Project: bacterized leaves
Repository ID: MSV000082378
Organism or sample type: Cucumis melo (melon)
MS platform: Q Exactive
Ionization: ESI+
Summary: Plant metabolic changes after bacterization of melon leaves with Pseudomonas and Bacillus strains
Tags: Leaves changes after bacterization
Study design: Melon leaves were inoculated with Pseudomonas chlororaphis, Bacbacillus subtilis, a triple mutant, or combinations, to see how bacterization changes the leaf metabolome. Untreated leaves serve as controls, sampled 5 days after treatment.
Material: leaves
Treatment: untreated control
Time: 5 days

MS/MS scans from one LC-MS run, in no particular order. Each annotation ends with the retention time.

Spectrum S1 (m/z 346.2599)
Large [30-100%]	109.101 [C8H13+], 155.107 [C9H15O2+ (loss of C9H21NO3)], 173.117 [C9H17O3+ (loss of C9H19NO2)]
Medium [10-30%]	97.101 [C7H13+], 107.086 [C8H11+], 125.096 [C8H13O+], 189.112 [C9H17O4+ (loss of C9H19NO)], 275.200 [C18H27O2+ (loss of H9NO3)]
Small [0-10%]	81.070 [C6H9+], 91.054 [C7H7+], 93.070 [C7H9+], 95.086 [C7H11+], 119.085 [C9H11+], 133.101 [C10H13+]
Call: Likely formula C18H32O5 ([M+NH4]+, ion C18H36NO5+). Estimated probability 0.96. Eluted at 212 s.

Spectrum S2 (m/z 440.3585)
Large [30-100%]	115.112 [C7H15O+], 117.091 [C6H13O2+], 173.154 [C10H21O2+]
Small [0-10%]	97.101, 99.080, 101.096, 115.975, 124.835, 175.133 [C9H19O3+], 231.196 [C13H27O3+], 411.443, 423.332 [C22H47O7+ (loss of NH3)]
Call: Likely formula C22H46O7 ([M+NH4]+, ion C22H50NO7+). Estimated probability 0.99. Eluted at 302 s.
Chance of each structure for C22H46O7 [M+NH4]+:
- 0.42 CCCCOCC(C)OCC(C)OCC(C)OCC(C)OCC(C)OCC(C)O
- 0.18 CCCCOC(C)COC(C)COC(C)COC(C)COC(C)COC(C)CO
- 0.09 CC(C)COC(C)COC(C)COC(C)COC(C)COC(C)COC(C)CO
- 0.31 something else

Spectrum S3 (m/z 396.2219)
Large [30-100%]	85.029 [C4H5O2+], 87.008 [C3H3O3+], 97.028 [C5H5O2+], 105.018 [C3H5O4+], 109.028 [C6H5O2+], 127.039 [C6H7O3+], 145.050 [C6H9O4+], 168.102 [C9H14NO2+], 231.050
Medium [10-30%]	81.034 [C5H5O+], 99.044 [C5H7O2+], 159.029 [C6H7O5+], 166.087 [C9H12NO2+]
Small [0-10%]	213.039 [C9H9O6+ (loss of C8H25NO3)]
Call: The ion is C17H34NO9+. Estimated probability 1.00. Eluted at 213 s.

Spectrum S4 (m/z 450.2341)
Large [30-100%]	105.070 [C8H9+], 133.101 [C10H13+]
Medium [10-30%]	91.054 [C7H7+]
Small [0-10%]	119.086 [C9H11+], 373.186 [C18H29O8+ (loss of C2H7NO2)]
Call: Best formula C20H32O10 as [M+NH4]+; not identified further. Eluted at 251 s.

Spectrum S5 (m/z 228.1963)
Large [30-100%]	81.070 [C6H9+ (loss of C7H17NO2)], 83.086 [C6H11+ (loss of C7H15NO2)], 95.086 [C7H11+ (loss of C6H15NO2)], 109.101 [C8H13+ (loss of C5H13NO2)], 175.148 [C13H19+ (loss of 2 H2O + NH3)]
Medium [10-30%]	93.070 [C7H9+ (loss of C6H17NO2)], 97.101 [C7H13+ (loss of C6H13NO2)], 119.086 [C9H11+ (loss of C4H15NO2)], 133.101 [C10H13+ (loss of C3H13NO2)], 137.096, 147.117 [C11H15+ (loss of C2H11NO2)], 151.148 [C11H19+ (loss of C2H7NO2)], 193.159 [C13H21O+ (loss of H2O + NH3)]
Small [0-10%]	111.080 [C7H11O+ (loss of C6H15NO)]
Call: The ion is C13H26NO2+. Estimated probability 1.00. Eluted at 244 s.

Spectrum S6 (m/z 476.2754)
Large [30-100%]	119.086 [C9H11+], 335.258 [C21H35O3+ (loss of C2H8NO4P)]
Medium [10-30%]	81.070 [C6H9+], 95.086 [C7H11+], 135.080 [C9H11O+]
Small [0-10%]	79.054 [C6H7+], 91.054 [C7H7+], 93.070 [C7H9+], 105.070, 107.086 [C8H11+], 109.101 [C8H13+], 121.101 [C9H13+], 133.101, 135.117
Call: LPE 18:3, C23H42NO7P, [M+H]+; lysophosphatidylethanolamine by its class-specific fragments. The chain is known only by its carbons and double bonds. Eluted at 289 s.

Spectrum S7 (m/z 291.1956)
Large [30-100%]	111.080 [C7H11O+ (loss of C11H16O2)], 151.075 [C9H11O2+ (loss of C9H16O)], 189.127 [C13H17O+ (loss of C5H10O2)], 191.143 [C13H19O+ (loss of C5H8O2)], 207.138 [C13H19O2+ (loss of C5H8O)], 233.154 [C15H21O2+ (loss of C3H6O)], 291.195 [C18H27O3+ precursor]
Medium [10-30%]	95.085 [C7H11+ (loss of C11H16O3)], 107.049 [C7H7O+ (loss of C11H20O2)], 107.086 [C8H11+ (loss of C10H16O3)], 123.080 [C8H11O+ (loss of C10H16O2)], 173.133 [C13H17+ (loss of C5H10O3)], 197.117 [C11H17O3+ (loss of C7H10)]
Small [0-10%]	133.101 [C10H13+ (loss of C8H14O3)]
Call: The ion is C18H27O3+. Estimated probability 0.99. Eluted at 246 s.

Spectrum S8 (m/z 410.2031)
Large [30-100%]	85.029 [C4H5O2+], 87.008 [C3H3O3+], 97.029 [C5H5O2+], 105.018 [C3H5O4+], 109.029 [C6H5O2+], 127.039 [C6H7O3+], 145.050 [C6H9O4+]
Medium [10-30%]	81.034 [C5H5O+], 99.044 [C5H7O2+], 108.045, 159.029 [C6H7O5+], 231.051
Small [0-10%]	126.055, 129.018 [C5H5O4+]
Call: Likely formula C17H28O10 ([M+NH4]+, ion C17H32NO10+). Estimated probability 0.91. Eluted at 203 s.
Chance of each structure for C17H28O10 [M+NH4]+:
- 0.19 CCCCCCCC(=O)OC1OC(COC(=O)CC(=O)O)C(O)C(O)C1O (in silico)
- 0.81 something else

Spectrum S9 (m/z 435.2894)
Large [30-100%]	109.065 [C7H9O+], 145.101 [C11H13+]
Medium [10-30%]	93.070 [C7H9+], 95.086 [C7H11+], 105.070 [C8H9+], 107.085 [C8H11+], 119.086 [C9H11+], 131.086 [C10H11+], 157.101 [C12H13+], 159.117 [C12H15+], 171.117 [C13H15+], 183.117 [C14H15+], 197.132 [C15H17+], 209.131
Call: The ion is C29H39O3+. Estimated probability 0.98. Eluted at 299 s.

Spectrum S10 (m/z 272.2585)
Large [30-100%]	254.248 [C16H32NO+ (loss of H2O)]
Medium [10-30%]	100.076 [C5H10NO+ (loss of C11H24O)], 272.258 [C16H34NO2+ precursor]
Small [0-10%]	86.060 [C4H8NO+ (loss of C12H26O)], 192.910, 195.138
Call: Likely formula C16H33NO2 ([M+H]+, ion C16H34NO2+). Estimated probability 0.81. Eluted at 271 s.
Chance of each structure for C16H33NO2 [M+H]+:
- 0.11 CCCCCCCCCCCCN1CCOC(O)C1 (in silico)
- 0.89 something else

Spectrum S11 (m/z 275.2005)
Large [30-100%]	93.070 [C7H9+ (loss of C11H18O2)], 95.086 [C7H11+ (loss of C11H16O2)], 119.086 [C9H11+ (loss of C9H16O2)], 121.101 [C9H13+ (loss of C9H14O2)], 131.086 [C10H11+ (loss of C8H16O2)], 133.101 [C10H13+ (loss of C8H14O2)], 135.081 [C9H11O+ (loss of C9H16O)], 137.096 [C9H13O+ (loss of C9H14O)], 157.101 [C12H13+ (loss of C6H14O2)], 159.117 [C12H15+ (loss of C6H12O2)], 173.133 [C13H17+ (loss of C5H10O2)], 257.190 [C18H25O+ (loss of H2O)]
Medium [10-30%]	145.101 [C11H13+ (loss of C7H14O2)], 199.149 [C15H19+ (loss of C3H8O2)]
Call: The ion is C18H27O2+. Likely class: Prenol lipids. Estimated probability 1.00. Eluted at 275 s.

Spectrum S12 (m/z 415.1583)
Large [30-100%]	271.042 [C9H12NaO8+ (loss of C8H16O2)], 415.158 [C17H28NaO10+ precursor]
Medium [10-30%]	227.053 [C8H12NaO6+ (loss of C9H16O4)], 371.168 [C16H28NaO8+ (loss of CO2)]
Small [0-10%]	127.001, 167.032 [C6H8NaO4+], 185.042 [C6H10NaO5+], 258.115, 285.073, 321.857, 368.118
Call: Likely formula C17H28O10 ([M+Na]+, ion C17H28NaO10+). Estimated probability 0.94. Eluted at 203 s.
Chance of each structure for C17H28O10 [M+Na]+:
- 0.19 CCCCCCCC(=O)OC1OC(COC(=O)CC(=O)O)C(O)C(O)C1O (in silico)
- 0.81 something else

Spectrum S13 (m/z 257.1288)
Large [30-100%]	229.134 [C14H17N2O+ (loss of CO)], 257.129 [C15H17N2O2+ precursor]
Medium [10-30%]	201.139 [C13H17N2+ (loss of C2O2)], 212.107 [C14H14NO+ (loss of CH3NO)], 228.089 [C13H12N2O2+•], 229.099, 242.105 [C14H14N2O2+•]
Small [0-10%]	184.112 [C13H14N+ (loss of C2H3NO2)], 187.087 [C11H11N2O+ (loss of C4H6O)], 197.084, 200.094 [C12H12N2O+•], 214.107, 240.102 [C15H14NO2+ (loss of NH3)], 241.097 [C14H13N2O2+ (loss of CH4)]
Call: The ion is C15H17N2O2+. Estimated probability 1.00. Eluted at 217 s.

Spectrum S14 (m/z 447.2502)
Large [30-100%]	81.070 [C6H9+], 95.086 [C7H11+], 113.000 [CH6O4P+], 335.258 [C21H35O3+ (loss of CH5O4P)]
Medium [10-30%]	79.054 [C6H7+], 93.070 [C7H9+], 107.086 [C8H11+], 109.101 [C8H13+], 119.086 [C9H11+], 121.101 [C9H13+], 123.117 [C9H15+], 135.117 [C10H15+], 169.026 [C4H10O5P+], 261.221 [C18H29O+ (loss of C4H11O6P)]
Call: Likely formula C22H39O7P ([M+H]+, ion C22H40O7P+). Estimated probability 0.98. Eluted at 300 s.
Chance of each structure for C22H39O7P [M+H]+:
- 0.11 CCC=CCC=CCC=CCCCCCCCC(=O)OCC(O)COP(=O)(O)OC (in silico)
- 0.04 CCC=CCC=CCC=CCCCCCCCC(=O)OC(CO)COP(=O)(O)OC (in silico)
- 0.85 something else

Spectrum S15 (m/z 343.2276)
Large [30-100%]	93.070 [C7H9+], 95.049 [C6H7O+], 95.086 [C7H11+], 105.070 [C8H9+], 107.086 [C8H11+], 115.075 [C6H11O2+], 119.086 [C9H11+], 145.101 [C11H13+ (loss of C11H18O3)], 151.076 [C9H11O2+ (loss of C13H20O)], 163.112 [C11H15O+ (loss of C11H16O2)], 221.154 [C14H21O2+ (loss of C8H10O)], 343.227 [C22H31O3+ precursor]
Medium [10-30%]	97.065 [C6H9O+], 123.080 [C8H11O+]
Call: The ion is C22H31O3+. Estimated probability 1.00. Eluted at 297 s.

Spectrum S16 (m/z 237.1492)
Large [30-100%]	237.149 [C14H21O3+ precursor]
Medium [10-30%]	159.117 [C12H15+ (loss of C2H6O3)], 181.086 [C10H13O3+ (loss of C4H8)]
Small [0-10%]	93.070 [C7H9+ (loss of C7H12O3)], 99.044 [C5H7O2+ (loss of C9H14O)], 109.065 [C7H9O+ (loss of C7H12O2)], 121.065 [C8H9O+ (loss of C6H12O2)], 135.081 [C9H11O+ (loss of C5H10O2)], 137.060 [C8H9O2+ (loss of C6H12O)], 151.075 [C9H11O2+ (loss of C5H10O)], 161.096 [C11H13O+ (loss of C3H8O2)], 163.075 [C10H11O2+ (loss of C4H10O)], 177.128 [C12H17O+ (loss of C2H4O2)], 219.138 [C14H19O2+ (loss of H2O)]
Call: The ion is C14H21O3+. Estimated probability 1.00. Eluted at 199 s.

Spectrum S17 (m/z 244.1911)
Large [30-100%]	180.175 [C12H22N+ (loss of CH2O2 + H2O)], 226.180 [C13H24NO2+ (loss of H2O)]
Medium [10-30%]	163.148 [C12H19+ (loss of CH7NO3)]
Small [0-10%]	81.070 [C6H9+ (loss of C7H17NO3)], 83.086 [C6H11+ (loss of C7H15NO3)], 93.070, 95.086 [C7H11+ (loss of C6H15NO3)], 97.101 [C7H13+ (loss of C6H13NO3)], 107.086 [C8H11+ (loss of C5H15NO3)], 121.101 [C9H13+ (loss of C4H13NO3)], 173.133 [C13H17+ (loss of H9NO3)], 181.159 [C12H21O+ (loss of CH5NO2)], 198.185 [C12H24NO+ (loss of CH2O2)], 208.170 [C13H22NO+ (loss of 2 H2O)]
Call: Likely formula C13H25NO3 ([M+H]+, ion C13H26NO3+). Estimated probability 0.99. Eluted at 223 s.
Chance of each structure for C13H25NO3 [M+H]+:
- 0.21 13-amino-13-oxotridecanoic acid, NC(=O)CCCCCCCCCCCC(=O)O (in silico)
- 0.79 something else

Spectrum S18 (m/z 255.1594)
Large [30-100%]	195.138 [C12H19O2+ (loss of C2H4O2)]
Medium [10-30%]	109.101 [C8H13+ (loss of C6H10O4)], 139.075 [C8H11O2+ (loss of C6H12O2)], 149.133 [C11H17+ (loss of C3H6O4)], 151.148 [C11H19+ (loss of C3H4O4)]
Small [0-10%]	95.086 [C7H11+ (loss of C7H12O4)], 125.096 [C8H13O+ (loss of C6H10O3)], 135.080 [C9H11O+ (loss of C5H12O3)], 137.096 [C9H13O+ (loss of C5H10O3)], 153.091, 167.143 [C11H19O+ (loss of C3H4O3)], 191.143 [C13H19O+ (loss of CH2O2 + H2O)], 193.159, 255.159 [C14H23O4+ precursor]
Call: The ion is C14H23O4+. Estimated probability 0.99. Eluted at 248 s.

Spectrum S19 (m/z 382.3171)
Large [30-100%]	115.112 [C7H15O+], 117.091 [C6H13O2+], 173.154 [C10H21O2+]
Medium [10-30%]	101.096 [C6H13O+], 365.287
Small [0-10%]	97.101, 104.062, 175.134, 204.942, 324.168
Call: Likely formula C19H40O6 ([M+NH4]+, ion C19H44NO6+). Estimated probability 0.99. Eluted at 286 s.
Chance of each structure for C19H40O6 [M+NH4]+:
- 0.47 5,8,11,14-tetramethyl-4,7,10,13,16-pentaoxaicosan-2-ol, CCCCOCC(C)OCC(C)OCC(C)OCC(C)OCC(C)O
- 0.11 CCCCOC(C)COC(C)COC(C)COC(C)COC(C)CO
- 0.09 CC(C)COC(C)COC(C)COC(C)COC(C)COC(C)CO
- 0.33 something else

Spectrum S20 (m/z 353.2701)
Large [30-100%]	81.070 [C6H9+], 93.070 [C7H9+], 95.086 [C7H11+], 107.085 [C8H11+], 109.101 [C8H13+], 121.101 [C9H13+], 135.117 [C10H15+], 149.132 [C11H17+], 243.211 [C18H27+ (loss of C3H10O4)], 261.221 [C18H29O+ (loss of C3H8O3)]
Medium [10-30%]	145.101 [C11H13+], 147.117 [C11H15+], 163.148 [C12H19+ (loss of C9H18O4)], 173.132 [C13H17+ (loss of C8H20O4)]
Call: The ion is C21H37O4+. Estimated probability 1.00. Eluted at 303 s.

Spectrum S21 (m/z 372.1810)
Large [30-100%]	166.099 [C10H14O2+•], 187.039 [C11H7O3+ (loss of C10H19NO2)], 327.124 [C19H19O5+ (loss of C2H7N)]
Medium [10-30%]	96.057, 109.102 [C8H13+], 163.039 [C9H7O3+], 165.091 [C10H13O2+]
Small [0-10%]	123.081 [C8H11O+], 137.095, 146.069, 146.080, 146.862, 151.075, 344.793
Call: Tentative composition C21H26NO5+. Estimated probability 0.70. Eluted at 269 s.

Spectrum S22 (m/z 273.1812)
Large [30-100%]	136.112 [C9H14N+ (loss of C4H11NO4)], 196.133 [C11H18NO2+ (loss of C2H7NO2)]
Medium [10-30%]	109.101 [C8H13+ (loss of C5H12N2O4)], 154.123 [C9H16NO+ (loss of C4H9NO3)], 214.144 [C11H20NO3+ (loss of C2H5NO)]
Small [0-10%]	81.070, 91.054, 94.065 [C6H8N+ (loss of C7H17NO4)], 95.086 [C7H11+ (loss of C6H14N2O4)], 108.081, 119.086 [C9H11+ (loss of C4H14N2O4)], 126.091, 134.096 [C9H12N+ (loss of C4H13NO4)]
Call: Likely formula C13H21NO4 ([M+NH4]+, ion C13H25N2O4+). Estimated probability 0.97. Eluted at 231 s.

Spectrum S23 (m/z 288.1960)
Large [30-100%]	125.096 [C8H13O+ (loss of C10H13NO)], 146.097 [C10H12N+ (loss of C8H14O2)], 200.143 [C14H18N+ (loss of C4H8O2)], 218.154 [C14H20NO+ (loss of C4H6O)]
Medium [10-30%]	162.128 [C11H16N+ (loss of C7H10O2)], 232.169 [C15H22NO+ (loss of C3H4O)], 288.198 [C18H26NO2+ precursor]
Small [0-10%]	94.065, 106.065 [C7H8N+ (loss of C11H18O2)], 164.107 [C10H14NO+ (loss of C8H12O)], 172.112 [C12H14N+ (loss of C6H12O2)], 197.075, 226.894, 247.079
Call: The ion is C18H26NO2+. Estimated probability 0.99. Eluted at 292 s.

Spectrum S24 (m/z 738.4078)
Large [30-100%]	95.049 [C6H7O+], 463.285, 481.295 [C30H41O5+]
Medium [10-30%]	97.065 [C6H9O+], 111.081 [C7H11O+], 123.080 [C8H11O+], 145.102 [C11H13+], 159.117 [C12H15+], 161.096 [C11H13O+], 175.112 [C12H15O+], 189.127 [C13H17O+], 241.159 [C17H21O+], 421.273 [C28H37O3+], 499.306
Call: Level 2: Cucurbitacin B 2-O-beta-D-glucoside | C38H56O13 | [M+NH4]+ | CC(=O)OC(C)(C)C=CC(=O)C(C)(O)C1C(O)CC2(C)C3CC=C4C(CC(OC5OC(CO)C(O)C(O)C5O)C(=O)C4(C)C)C3(C)C(=O)CC12C No standard was run, so an isomer is possible. Eluted at 221 s.

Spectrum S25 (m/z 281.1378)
Large [30-100%]	107.086 [C8H11+ (loss of C7H10O5)], 135.080 [C9H11O+ (loss of C6H10O4)]
Medium [10-30%]	83.049 [C5H7O+ (loss of C10H14O4)], 85.029 [C4H5O2+ (loss of C11H16O3)], 111.044 [C6H7O2+ (loss of C9H14O3)]
Small [0-10%]	81.034, 91.039 [C3H7O3+ (loss of C12H14O2)], 91.054, 99.044, 119.086 [C9H11+ (loss of C6H10O5)], 129.055 [C6H9O3+ (loss of C9H12O2)], 147.065 [C6H11O4+ (loss of C9H10O)]
Call: The ion is C15H21O5+. Estimated probability 0.99. Eluted at 290 s.
Chance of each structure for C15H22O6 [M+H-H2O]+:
- 0.09 Cc1ccc(C2OC(CO)C(O)C(C(O)CO)O2)cc1C
- 0.05 Cc1ccc(C2OCC(O)C(C(O)C(O)CO)O2)c(C)c1
- 0.86 something else

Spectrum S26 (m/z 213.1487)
Large [30-100%]	111.044 [C6H7O2+ (loss of C6H14O)], 163.112 [C11H15O+ (loss of CH6O2)], 181.122 [C11H17O2+ (loss of CH4O)]
Medium [10-30%]	95.086 [C7H11+ (loss of C5H10O3)], 107.086 [C8H11+ (loss of C4H10O3)], 125.060 [C7H9O2+ (loss of C5H12O)], 135.081 [C9H11O+ (loss of C3H10O2)], 135.117 [C10H15+ (loss of C2H6O3)], 145.101 [C11H13+ (loss of CH8O3)]
Small [0-10%]	83.049 [C5H7O+ (loss of C7H14O2)], 88.076, 93.070 [C7H9+ (loss of C5H12O3)], 153.127 [C10H17O+ (loss of C2H4O2)], 195.138 [C12H19O2+ (loss of H2O)]
Call: The ion is C12H21O3+. Estimated probability 1.00. Eluted at 296 s.

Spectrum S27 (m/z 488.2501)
Large [30-100%]	85.029 [C4H5O2+], 97.028 [C5H5O2+], 105.018 [C3H5O4+], 109.028 [C6H5O2+], 127.039 [C6H7O3+], 145.050 [C6H9O4+]
Medium [10-30%]	81.034 [C5H5O+], 87.008 [C3H3O3+], 99.044 [C5H7O2+], 108.044, 159.029 [C6H7O5+], 167.107 [C10H15O2+], 231.050 [C9H11O7+]
Small [0-10%]	248.077 [C9H14NO7+]
Call: Likely formula C23H34O10 ([M+NH4]+, ion C23H38NO10+). Estimated probability 0.90. Eluted at 230 s.
Chance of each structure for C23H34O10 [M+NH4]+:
- 0.10 CC(C)(C)c1cc(OC2OC(COC(=O)CC(=O)O)C(O)C(O)C2O)cc(C(C)(C)C)c1O (in silico)
- 0.90 something else
